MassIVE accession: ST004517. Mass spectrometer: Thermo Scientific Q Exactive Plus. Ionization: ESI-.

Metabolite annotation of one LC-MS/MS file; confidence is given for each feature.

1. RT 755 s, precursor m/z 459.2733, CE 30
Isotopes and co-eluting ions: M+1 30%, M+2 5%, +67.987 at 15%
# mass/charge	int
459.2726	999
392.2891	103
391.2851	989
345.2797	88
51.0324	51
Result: The ion is C25H40NaO6-. This ion alone may not settle the call.
Assigned peaks: 345.2797 = C23H37O2-; 391.2851 = C24H39O4- loss of CHNaO2; 459.2726 = C25H40NaO6- (precursor)

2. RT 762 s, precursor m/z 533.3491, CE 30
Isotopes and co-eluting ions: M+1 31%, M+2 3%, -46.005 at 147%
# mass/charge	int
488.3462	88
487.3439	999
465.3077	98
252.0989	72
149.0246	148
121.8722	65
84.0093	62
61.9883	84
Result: The ion is C31H49O7-. Likely class: Prenol lipids.
Assigned peaks: 149.0246 = C8H5O3-; 487.3439 = C30H47O5- loss of CH2O2

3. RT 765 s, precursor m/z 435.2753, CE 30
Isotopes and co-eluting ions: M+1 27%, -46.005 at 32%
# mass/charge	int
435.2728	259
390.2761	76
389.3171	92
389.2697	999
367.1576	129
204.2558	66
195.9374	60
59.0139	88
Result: The ion is C25H39O6-. Likely class: Steroids and steroid derivatives.
Assigned peaks: 59.0139 = C2H3O2-; 389.2697 = C24H37O4- loss of CH2O2; 435.2728 = C25H39O6- (precursor)

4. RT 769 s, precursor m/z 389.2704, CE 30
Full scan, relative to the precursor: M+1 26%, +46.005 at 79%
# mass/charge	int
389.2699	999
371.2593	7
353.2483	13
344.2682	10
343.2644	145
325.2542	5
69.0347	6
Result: The ion is C24H37O4-. Likely class: Steroids and steroid derivatives.
Assigned peaks: 343.2644 = C23H35O2- loss of CH2O2; 353.2483 = C24H33O2- loss of 2 H2O; 371.2593 = C24H35O3- loss of H2O; 389.2699 = C24H37O4- (precursor)

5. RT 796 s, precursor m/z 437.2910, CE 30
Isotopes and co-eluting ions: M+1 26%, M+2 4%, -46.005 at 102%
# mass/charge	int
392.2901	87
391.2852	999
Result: The ion is C25H41O6-. Likely class: Steroids and steroid derivatives.
Assigned peaks: 391.2852 = C24H39O4- loss of CH2O2
